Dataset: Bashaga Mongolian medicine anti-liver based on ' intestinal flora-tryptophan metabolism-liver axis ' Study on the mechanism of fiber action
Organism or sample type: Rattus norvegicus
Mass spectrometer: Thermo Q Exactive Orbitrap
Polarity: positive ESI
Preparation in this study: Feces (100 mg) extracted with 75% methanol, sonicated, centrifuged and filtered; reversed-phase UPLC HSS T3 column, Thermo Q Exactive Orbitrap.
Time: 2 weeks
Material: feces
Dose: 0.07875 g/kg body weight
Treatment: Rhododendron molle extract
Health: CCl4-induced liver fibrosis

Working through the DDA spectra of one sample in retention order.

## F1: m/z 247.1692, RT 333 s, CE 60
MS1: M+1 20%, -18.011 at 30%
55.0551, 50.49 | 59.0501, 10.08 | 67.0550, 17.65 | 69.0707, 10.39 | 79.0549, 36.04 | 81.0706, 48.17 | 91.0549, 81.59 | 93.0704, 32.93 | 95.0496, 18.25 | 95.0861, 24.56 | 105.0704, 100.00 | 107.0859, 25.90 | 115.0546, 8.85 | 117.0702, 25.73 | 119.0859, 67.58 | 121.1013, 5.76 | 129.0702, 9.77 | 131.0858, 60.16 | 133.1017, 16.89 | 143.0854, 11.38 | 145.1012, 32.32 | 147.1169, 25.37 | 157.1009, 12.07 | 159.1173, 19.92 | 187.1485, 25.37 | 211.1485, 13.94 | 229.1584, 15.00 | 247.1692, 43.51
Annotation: Ion formula C16H23O2+; adduct and structure open.
Peaks:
m/z 55.0551 C4H7+
m/z 59.0501 C3H7O+
m/z 67.0550 C5H7+
m/z 69.0707 C5H9+
m/z 79.0549 C6H7+
m/z 81.0706 C6H9+
m/z 91.0549 C7H7+
m/z 93.0704 C7H9+
m/z 95.0496 C6H7O+
m/z 95.0861 C7H11+
m/z 105.0704 C8H9+
m/z 107.0859 C8H11+
m/z 115.0546 C9H7+
m/z 117.0702 C9H9+
m/z 119.0859 C9H11+
m/z 121.1013 C9H13+
m/z 129.0702 C10H9+
m/z 131.0858 C10H11+
m/z 133.1017 C10H13+
m/z 143.0854 C11H11+
m/z 145.1012 C11H13+
m/z 147.1169 C11H15+
m/z 157.1009 C12H13+ loss of C4H10O2
m/z 159.1173 C12H15+ loss of C4H8O2
m/z 187.1485 C14H19+ loss of C2H4O2
m/z 211.1485 C16H19+ loss of 2 H2O
m/z 247.1692 C16H23O2+ precursor

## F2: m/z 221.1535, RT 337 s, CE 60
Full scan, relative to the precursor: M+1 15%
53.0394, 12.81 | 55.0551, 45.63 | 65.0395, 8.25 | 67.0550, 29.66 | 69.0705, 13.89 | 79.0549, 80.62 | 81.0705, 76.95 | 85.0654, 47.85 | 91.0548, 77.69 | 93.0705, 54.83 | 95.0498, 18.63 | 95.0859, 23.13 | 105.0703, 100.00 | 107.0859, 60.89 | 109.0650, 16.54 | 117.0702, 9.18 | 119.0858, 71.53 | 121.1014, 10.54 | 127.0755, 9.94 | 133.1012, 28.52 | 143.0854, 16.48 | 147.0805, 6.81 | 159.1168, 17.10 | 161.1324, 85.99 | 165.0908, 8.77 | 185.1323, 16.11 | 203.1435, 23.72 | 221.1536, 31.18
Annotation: Ion formula C14H21O2+; adduct and structure open.
Peaks:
m/z 53.0394 C4H5+
m/z 55.0551 C4H7+
m/z 65.0395 C5H5+
m/z 67.0550 C5H7+
m/z 69.0705 C5H9+
m/z 79.0549 C6H7+
m/z 81.0705 C6H9+
m/z 85.0654 C5H9O+
m/z 91.0548 C7H7+
m/z 93.0705 C7H9+
m/z 95.0498 C6H7O+
m/z 95.0859 C7H11+
m/z 105.0703 C8H9+
m/z 107.0859 C8H11+
m/z 109.0650 C7H9O+
m/z 117.0702 C9H9+
m/z 119.0858 C9H11+
m/z 121.1014 C9H13+
m/z 127.0755 C7H11O2+ loss of C7H10
m/z 133.1012 C10H13+ loss of C4H8O2
m/z 143.0854 C11H11+ loss of C3H10O2
m/z 147.0805 C10H11O+ loss of C4H10O
m/z 159.1168 C12H15+ loss of C2H6O2
m/z 161.1324 C12H17+ loss of C2H4O2
m/z 165.0908 C10H13O2+ loss of C4H8
m/z 203.1435 C14H19O+ loss of H2O
m/z 221.1536 C14H21O2+ precursor

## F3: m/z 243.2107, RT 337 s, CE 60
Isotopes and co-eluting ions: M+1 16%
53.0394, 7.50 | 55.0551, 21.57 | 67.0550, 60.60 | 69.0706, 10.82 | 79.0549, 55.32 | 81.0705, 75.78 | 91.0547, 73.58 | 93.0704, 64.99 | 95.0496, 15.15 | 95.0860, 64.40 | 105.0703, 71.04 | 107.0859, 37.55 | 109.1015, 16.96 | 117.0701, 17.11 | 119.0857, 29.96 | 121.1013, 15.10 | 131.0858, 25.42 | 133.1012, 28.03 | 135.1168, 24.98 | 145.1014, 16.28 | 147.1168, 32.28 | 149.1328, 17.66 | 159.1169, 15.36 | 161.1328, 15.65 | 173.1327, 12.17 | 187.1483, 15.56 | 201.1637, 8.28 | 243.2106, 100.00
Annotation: Ion formula C18H27+; adduct and structure open.
Peaks:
m/z 53.0394 C4H5+
m/z 55.0551 C4H7+
m/z 67.0550 C5H7+
m/z 69.0706 C5H9+
m/z 79.0549 C6H7+
m/z 81.0705 C6H9+
m/z 91.0547 C7H7+
m/z 93.0704 C7H9+
m/z 95.0860 C7H11+
m/z 105.0703 C8H9+
m/z 107.0859 C8H11+
m/z 109.1015 C8H13+
m/z 117.0701 C9H9+
m/z 119.0857 C9H11+
m/z 121.1013 C9H13+
m/z 131.0858 C10H11+
m/z 133.1012 C10H13+
m/z 135.1168 C10H15+
m/z 145.1014 C11H13+ loss of C7H14
m/z 147.1168 C11H15+ loss of C7H12
m/z 149.1328 C11H17+ loss of C7H10
m/z 159.1169 C12H15+ loss of C6H12
m/z 161.1328 C12H17+ loss of C6H10
m/z 173.1327 C13H17+ loss of C5H10
m/z 187.1483 C14H19+ loss of C4H8
m/z 201.1637 C15H21+ loss of C3H6
m/z 243.2106 C18H27+ precursor

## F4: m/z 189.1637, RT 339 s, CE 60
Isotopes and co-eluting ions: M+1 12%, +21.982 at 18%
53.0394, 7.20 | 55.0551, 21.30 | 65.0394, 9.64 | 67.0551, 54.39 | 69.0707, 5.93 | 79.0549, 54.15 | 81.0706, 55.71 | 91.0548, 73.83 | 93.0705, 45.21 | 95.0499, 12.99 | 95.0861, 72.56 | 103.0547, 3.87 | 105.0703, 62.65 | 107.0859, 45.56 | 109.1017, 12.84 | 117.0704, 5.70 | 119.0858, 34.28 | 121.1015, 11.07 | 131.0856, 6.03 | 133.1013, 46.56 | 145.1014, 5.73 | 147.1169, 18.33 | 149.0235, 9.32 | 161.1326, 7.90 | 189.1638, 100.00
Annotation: Ion formula C14H21+; adduct and structure open.
Peaks:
m/z 53.0394 C4H5+
m/z 55.0551 C4H7+
m/z 65.0394 C5H5+
m/z 67.0551 C5H7+
m/z 69.0707 C5H9+
m/z 79.0549 C6H7+
m/z 81.0706 C6H9+
m/z 91.0548 C7H7+ loss of C7H14
m/z 93.0705 C7H9+ loss of C7H12
m/z 95.0861 C7H11+ loss of C7H10
m/z 103.0547 C8H7+ loss of C6H14
m/z 105.0703 C8H9+ loss of C6H12
m/z 107.0859 C8H11+ loss of C6H10
m/z 109.1017 C8H13+ loss of C6H8
m/z 117.0704 C9H9+ loss of C5H12
m/z 119.0858 C9H11+ loss of C5H10
m/z 121.1015 C9H13+ loss of C5H8
m/z 131.0856 C10H11+ loss of C4H10
m/z 133.1013 C10H13+ loss of C4H8
m/z 145.1014 C11H13+ loss of C3H8
m/z 147.1169 C11H15+ loss of C3H6
m/z 161.1326 C12H17+ loss of C2H4
m/z 189.1638 C14H21+ precursor

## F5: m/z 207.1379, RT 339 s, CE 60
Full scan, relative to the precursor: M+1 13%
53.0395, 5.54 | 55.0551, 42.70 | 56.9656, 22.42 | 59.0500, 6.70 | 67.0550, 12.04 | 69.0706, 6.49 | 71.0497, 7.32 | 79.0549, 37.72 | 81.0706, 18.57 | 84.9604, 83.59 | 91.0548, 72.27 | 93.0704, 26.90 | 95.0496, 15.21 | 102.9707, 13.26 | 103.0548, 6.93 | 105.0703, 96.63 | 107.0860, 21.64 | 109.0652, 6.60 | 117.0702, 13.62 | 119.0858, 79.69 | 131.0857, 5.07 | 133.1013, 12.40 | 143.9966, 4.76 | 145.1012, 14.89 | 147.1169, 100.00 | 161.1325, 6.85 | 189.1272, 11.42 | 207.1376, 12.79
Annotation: Ion formula C13H19O2+; adduct and structure open.
Peaks:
m/z 53.0395 C4H5+
m/z 55.0551 C4H7+
m/z 59.0500 C3H7O+
m/z 67.0550 C5H7+
m/z 69.0706 C5H9+
m/z 71.0497 C4H7O+
m/z 79.0549 C6H7+
m/z 81.0706 C6H9+
m/z 91.0548 C7H7+
m/z 93.0704 C7H9+
m/z 95.0496 C6H7O+
m/z 103.0548 C8H7+
m/z 105.0703 C8H9+
m/z 107.0860 C8H11+
m/z 109.0652 C7H9O+ loss of C6H10O
m/z 117.0702 C9H9+ loss of C4H10O2
m/z 119.0858 C9H11+ loss of C4H8O2
m/z 131.0857 C10H11+ loss of C3H8O2
m/z 133.1013 C10H13+ loss of C3H6O2
m/z 145.1012 C11H13+ loss of C2H6O2
m/z 147.1169 C11H15+ loss of C2H4O2
m/z 161.1325 C12H17+ loss of CH2O2
m/z 207.1376 C13H19O2+ precursor

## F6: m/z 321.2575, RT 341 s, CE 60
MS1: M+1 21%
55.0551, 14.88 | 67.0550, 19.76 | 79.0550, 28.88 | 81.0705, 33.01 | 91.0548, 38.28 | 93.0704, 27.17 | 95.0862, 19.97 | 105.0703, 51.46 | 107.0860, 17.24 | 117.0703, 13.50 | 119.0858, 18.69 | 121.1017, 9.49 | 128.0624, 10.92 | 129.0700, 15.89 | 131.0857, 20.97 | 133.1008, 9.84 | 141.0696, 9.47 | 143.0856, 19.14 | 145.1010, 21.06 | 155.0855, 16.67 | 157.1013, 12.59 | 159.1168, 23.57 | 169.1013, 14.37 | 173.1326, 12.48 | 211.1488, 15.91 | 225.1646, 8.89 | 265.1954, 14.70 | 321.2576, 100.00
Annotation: Ion formula C24H33+; adduct and structure open. Another ion of the same compound would help confirm this.
Peaks:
m/z 55.0551 C4H7+
m/z 67.0550 C5H7+
m/z 79.0550 C6H7+
m/z 81.0705 C6H9+
m/z 91.0548 C7H7+
m/z 93.0704 C7H9+
m/z 95.0862 C7H11+
m/z 105.0703 C8H9+
m/z 107.0860 C8H11+
m/z 117.0703 C9H9+
m/z 119.0858 C9H11+
m/z 121.1017 C9H13+
m/z 128.0624 C10H8+•
m/z 129.0700 C10H9+
m/z 131.0857 C10H11+
m/z 141.0696 C11H9+
m/z 143.0856 C11H11+
m/z 145.1010 C11H13+
m/z 155.0855 C12H11+
m/z 157.1013 C12H13+
m/z 159.1168 C12H15+
m/z 169.1013 C13H13+
m/z 173.1326 C13H17+
m/z 211.1488 C16H19+
m/z 225.1646 C17H21+ loss of C7H12
m/z 265.1954 C20H25+ loss of C4H8
m/z 321.2576 C24H33+ precursor

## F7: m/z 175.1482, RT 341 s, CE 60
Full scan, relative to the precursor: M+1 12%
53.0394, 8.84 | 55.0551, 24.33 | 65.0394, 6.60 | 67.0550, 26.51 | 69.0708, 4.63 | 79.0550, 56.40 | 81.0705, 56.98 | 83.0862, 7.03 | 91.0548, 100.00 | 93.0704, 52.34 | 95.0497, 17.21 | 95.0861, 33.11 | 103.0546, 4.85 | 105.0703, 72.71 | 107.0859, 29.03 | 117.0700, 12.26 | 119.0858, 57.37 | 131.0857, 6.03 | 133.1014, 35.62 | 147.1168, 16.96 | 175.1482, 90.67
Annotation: Ion formula C13H19+; adduct and structure open.
Peaks:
m/z 53.0394 C4H5+
m/z 55.0551 C4H7+
m/z 65.0394 C5H5+
m/z 67.0550 C5H7+
m/z 69.0708 C5H9+
m/z 79.0550 C6H7+ loss of C7H12
m/z 81.0705 C6H9+ loss of C7H10
m/z 83.0862 C6H11+ loss of C7H8
m/z 91.0548 C7H7+ loss of C6H12
m/z 93.0704 C7H9+ loss of C6H10
m/z 95.0861 C7H11+ loss of C6H8
m/z 103.0546 C8H7+ loss of C5H12
m/z 105.0703 C8H9+ loss of C5H10
m/z 107.0859 C8H11+ loss of C5H8
m/z 117.0700 C9H9+ loss of C4H10
m/z 119.0858 C9H11+ loss of C4H8
m/z 131.0857 C10H11+ loss of C3H8
m/z 133.1014 C10H13+ loss of C3H6
m/z 147.1168 C11H15+ loss of C2H4
m/z 175.1482 C13H19+ precursor

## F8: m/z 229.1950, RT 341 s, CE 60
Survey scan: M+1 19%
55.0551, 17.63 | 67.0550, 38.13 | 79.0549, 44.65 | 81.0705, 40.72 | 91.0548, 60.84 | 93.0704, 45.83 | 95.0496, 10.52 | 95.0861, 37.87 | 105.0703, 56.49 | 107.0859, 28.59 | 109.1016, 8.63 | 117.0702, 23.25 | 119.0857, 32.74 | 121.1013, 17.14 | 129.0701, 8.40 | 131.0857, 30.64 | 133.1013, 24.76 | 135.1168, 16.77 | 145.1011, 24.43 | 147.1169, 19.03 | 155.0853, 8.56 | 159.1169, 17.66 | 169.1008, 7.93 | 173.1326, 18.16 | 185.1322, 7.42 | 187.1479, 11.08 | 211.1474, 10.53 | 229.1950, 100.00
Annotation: Ion formula C17H25+; adduct and structure open.
Peaks:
m/z 55.0551 C4H7+
m/z 67.0550 C5H7+
m/z 79.0549 C6H7+
m/z 81.0705 C6H9+
m/z 91.0548 C7H7+
m/z 93.0704 C7H9+
m/z 95.0861 C7H11+
m/z 105.0703 C8H9+
m/z 107.0859 C8H11+
m/z 109.1016 C8H13+
m/z 117.0702 C9H9+
m/z 119.0857 C9H11+
m/z 121.1013 C9H13+
m/z 129.0701 C10H9+
m/z 131.0857 C10H11+ loss of C7H14
m/z 133.1013 C10H13+ loss of C7H12
m/z 135.1168 C10H15+ loss of C7H10
m/z 145.1011 C11H13+ loss of C6H12
m/z 147.1169 C11H15+ loss of C6H10
m/z 159.1169 C12H15+ loss of C5H10
m/z 173.1326 C13H17+ loss of C4H8
m/z 229.1950 C17H25+ precursor

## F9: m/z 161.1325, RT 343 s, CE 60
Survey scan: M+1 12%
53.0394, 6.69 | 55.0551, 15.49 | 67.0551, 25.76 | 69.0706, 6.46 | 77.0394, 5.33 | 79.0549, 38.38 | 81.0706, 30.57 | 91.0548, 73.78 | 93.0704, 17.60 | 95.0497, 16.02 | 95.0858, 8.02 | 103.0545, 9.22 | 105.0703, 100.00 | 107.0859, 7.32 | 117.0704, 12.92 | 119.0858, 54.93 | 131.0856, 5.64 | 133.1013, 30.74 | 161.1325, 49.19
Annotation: Ion formula C12H17+; adduct and structure open.
Peaks:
m/z 53.0394 C4H5+
m/z 55.0551 C4H7+
m/z 67.0551 C5H7+ loss of C7H10
m/z 69.0706 C5H9+ loss of C7H8
m/z 77.0394 C6H5+ loss of C6H12
m/z 79.0549 C6H7+ loss of C6H10
m/z 81.0706 C6H9+ loss of C6H8
m/z 91.0548 C7H7+ loss of C5H10
m/z 93.0704 C7H9+ loss of C5H8
m/z 95.0858 C7H11+ loss of C5H6
m/z 103.0545 C8H7+ loss of C4H10
m/z 105.0703 C8H9+ loss of C4H8
m/z 107.0859 C8H11+ loss of C4H6
m/z 117.0704 C9H9+ loss of C3H8
m/z 119.0858 C9H11+ loss of C3H6
m/z 131.0856 C10H11+ loss of C2H6
m/z 133.1013 C10H13+ loss of C2H4
m/z 161.1325 C12H17+ precursor

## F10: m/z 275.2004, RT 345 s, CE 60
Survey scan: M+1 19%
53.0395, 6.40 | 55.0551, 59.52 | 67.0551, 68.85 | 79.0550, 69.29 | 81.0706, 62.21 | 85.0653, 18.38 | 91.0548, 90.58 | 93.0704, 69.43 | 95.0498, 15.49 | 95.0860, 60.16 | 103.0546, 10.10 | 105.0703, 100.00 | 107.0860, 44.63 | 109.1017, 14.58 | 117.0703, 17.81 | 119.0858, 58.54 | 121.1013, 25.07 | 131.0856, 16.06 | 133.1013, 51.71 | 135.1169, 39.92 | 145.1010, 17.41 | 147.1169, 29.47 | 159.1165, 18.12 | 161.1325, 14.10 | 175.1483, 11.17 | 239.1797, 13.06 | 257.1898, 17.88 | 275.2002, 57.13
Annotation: Ion formula C18H27O2+; adduct and structure open. Class: Fatty Acyls.
Peaks:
m/z 53.0395 C4H5+
m/z 55.0551 C4H7+
m/z 67.0551 C5H7+
m/z 79.0550 C6H7+
m/z 81.0706 C6H9+
m/z 85.0653 C5H9O+
m/z 91.0548 C7H7+
m/z 93.0704 C7H9+
m/z 95.0498 C6H7O+
m/z 95.0860 C7H11+
m/z 103.0546 C8H7+
m/z 105.0703 C8H9+
m/z 107.0860 C8H11+
m/z 109.1017 C8H13+
m/z 117.0703 C9H9+
m/z 119.0858 C9H11+
m/z 121.1013 C9H13+
m/z 131.0856 C10H11+
m/z 133.1013 C10H13+
m/z 135.1169 C10H15+
m/z 145.1010 C11H13+
m/z 147.1169 C11H15+
m/z 161.1325 C12H17+
m/z 175.1483 C13H19+
m/z 239.1797 C18H23+ loss of 2 H2O
m/z 275.2002 C18H27O2+ precursor

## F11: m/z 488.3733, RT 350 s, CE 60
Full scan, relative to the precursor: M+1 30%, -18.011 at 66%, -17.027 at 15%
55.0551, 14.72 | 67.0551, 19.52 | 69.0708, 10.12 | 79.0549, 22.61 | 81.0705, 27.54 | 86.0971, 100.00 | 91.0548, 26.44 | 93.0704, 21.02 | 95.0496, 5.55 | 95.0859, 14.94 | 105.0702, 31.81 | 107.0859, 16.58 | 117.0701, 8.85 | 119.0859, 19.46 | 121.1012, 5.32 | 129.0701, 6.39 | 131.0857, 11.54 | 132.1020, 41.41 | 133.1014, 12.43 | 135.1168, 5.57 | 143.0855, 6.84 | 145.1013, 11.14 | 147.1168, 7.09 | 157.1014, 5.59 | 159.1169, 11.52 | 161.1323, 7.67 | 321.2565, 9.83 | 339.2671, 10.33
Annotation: Ion formula C30H50NO4+; adduct and structure open. Class: Steroids and steroid derivatives.
Peaks:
m/z 55.0551 C4H7+
m/z 67.0551 C5H7+
m/z 69.0708 C5H9+
m/z 79.0549 C6H7+
m/z 81.0705 C6H9+
m/z 86.0971 C5H12N+
m/z 91.0548 C7H7+
m/z 93.0704 C7H9+
m/z 95.0496 C6H7O+
m/z 95.0859 C7H11+
m/z 105.0702 C8H9+
m/z 107.0859 C8H11+
m/z 117.0701 C9H9+
m/z 119.0859 C9H11+
m/z 121.1012 C9H13+
m/z 129.0701 C10H9+
m/z 131.0857 C10H11+
m/z 132.1020 C6H14NO2+
m/z 133.1014 C10H13+
m/z 135.1168 C10H15+
m/z 143.0855 C11H11+
m/z 145.1013 C11H13+
m/z 147.1168 C11H15+
m/z 157.1014 C12H13+
m/z 159.1169 C12H15+
m/z 161.1323 C12H17+

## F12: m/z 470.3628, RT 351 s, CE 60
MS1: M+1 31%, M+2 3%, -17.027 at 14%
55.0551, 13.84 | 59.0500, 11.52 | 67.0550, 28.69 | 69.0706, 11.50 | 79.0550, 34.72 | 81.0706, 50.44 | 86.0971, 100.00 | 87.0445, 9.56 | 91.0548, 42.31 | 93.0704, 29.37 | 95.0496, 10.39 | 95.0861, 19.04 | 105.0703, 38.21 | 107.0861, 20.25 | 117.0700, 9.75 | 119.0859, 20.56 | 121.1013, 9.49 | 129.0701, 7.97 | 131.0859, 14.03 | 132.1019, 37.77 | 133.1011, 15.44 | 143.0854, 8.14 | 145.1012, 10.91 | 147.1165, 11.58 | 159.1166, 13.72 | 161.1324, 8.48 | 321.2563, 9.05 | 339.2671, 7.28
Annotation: Ion formula C30H48NO3+; adduct and structure open. Class: Steroids and steroid derivatives.
Peaks:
m/z 55.0551 C4H7+
m/z 59.0500 C3H7O+
m/z 67.0550 C5H7+
m/z 69.0706 C5H9+
m/z 79.0550 C6H7+
m/z 81.0706 C6H9+
m/z 86.0971 C5H12N+
m/z 87.0445 C4H7O2+
m/z 91.0548 C7H7+
m/z 93.0704 C7H9+
m/z 95.0496 C6H7O+
m/z 95.0861 C7H11+
m/z 105.0703 C8H9+
m/z 107.0861 C8H11+
m/z 117.0700 C9H9+
m/z 119.0859 C9H11+
m/z 121.1013 C9H13+
m/z 129.0701 C10H9+
m/z 131.0859 C10H11+
m/z 132.1019 C6H14NO2+
m/z 133.1011 C10H13+
m/z 143.0854 C11H11+
m/z 145.1012 C11H13+
m/z 159.1166 C12H15+
m/z 161.1324 C12H17+
